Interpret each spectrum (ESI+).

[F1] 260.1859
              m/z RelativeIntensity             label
         143.1066               100 C8H15O2+ (C5H11NO2 lost)
          86.0600                83 C4H8NO+ (C9H18O3 lost)
         260.1866                58 C13H26NO4+ (precursor)
         171.1014                34 C9H15O3+ (C4H11NO lost)
         224.1644                31 C13H22NO2+ (2 H2O lost)
         125.0961                25 C8H13O+ (C5H13NO3 lost)
         225.1473                15 C13H21O3+ (H2O + NH3 lost)
         207.1383                14 C13H19O2+ (2 H2O + NH3 lost)
         139.0752                12 C8H11O2+ (C5H15NO2 lost)
         109.1009                12 C8H13+ (C5H13NO4 lost)
Annotation: Composition C13H26NO4+; not identified further. Retention time: 1.1 min.

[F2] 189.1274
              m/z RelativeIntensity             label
         147.1166               100 C11H15+ (C2H2O lost)
         189.1272                68 C13H17O+ (precursor)
         171.1166                52 C13H15+ (H2O lost)
         105.0698                23 C8H9+ (C5H8O lost)
         145.1009                18 C11H13+ (C2H4O lost)
         156.0933                17        C12H12+•
         119.0854                10 C9H11+ (C4H6O lost)
         143.0853                 8 C11H11+ (C2H6O lost)
         146.1087                 8
         131.0854                 8 C10H11+ (C3H6O lost)
Annotation: Composition C13H17O+; not identified further. Retention time: 1.1 min.

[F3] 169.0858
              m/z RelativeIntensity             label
         169.0856               100 C9H13O3+ (precursor)
         123.0803                87 C8H11O+ (CH2O2 lost)
         109.0647                83 C7H9O+ (C2H4O2 lost)
         151.0752                75 C9H11O2+ (H2O lost)
         133.0646                62 C9H9O+ (2 H2O lost)
          95.0855                40 C7H11+ (C2H2O3 lost)
          85.0284                40 C4H5O2+ (C5H8O lost)
         111.0440                39 C6H7O2+ (C3H6O lost)
          81.0699                34 C6H9+ (C3H4O3 lost)
         105.0698                33 C8H9+ (CH2O2 + H2O lost)
Annotation: Composition C9H13O3+; not identified further. Retention time: 1.2 min.

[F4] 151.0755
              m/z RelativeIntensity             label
         105.0698               100 C8H9+ (CH2O2 lost)
         151.0753                90 C9H11O2+ (precursor)
         109.0647                83 C7H9O+ (C2H2O lost)
         133.0647                71 C9H9O+ (H2O lost)
         123.0803                63 C8H11O+ (CO lost)
          95.0854                41 C7H11+ (C2O2 lost)
          93.0698                21 C7H9+ (C2H2O2 lost)
          95.0491                20 C6H7O+ (C3H4O lost)
          81.0699                19 C6H9+ (C3H2O2 lost)
          79.0544                15 C6H7+ (C3H4O2 lost)
Annotation: Composition C9H11O2+; not identified further. Retention time: 1.2 min.

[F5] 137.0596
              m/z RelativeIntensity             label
         109.0647               100 C7H9O+ (CO lost)
          81.0700                60 C6H9+ (C2O2 lost)
         137.0596                53 C8H9O2+ (precursor)
          91.0541                31 C7H7+ (CH2O2 lost)
          79.0543                19 C6H7+ (C2H2O2 lost)
         119.0490                18 C8H7O+ (H2O lost)
          93.0698                12 C7H9+ (CO2 lost)
          95.0490                 9 C6H7O+ (C2H2O lost)
          95.0854                 6
         127.0751                 5
Annotation: Composition C8H9O2+; not identified further. Retention time: 1.2 min.

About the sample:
Organism listed for the study: Homo sapiens
MS platform: Q Exactive
Material: surface swab
Extract: ethanol
Setting: house
Data set: Homechem LCMS data
Keywords: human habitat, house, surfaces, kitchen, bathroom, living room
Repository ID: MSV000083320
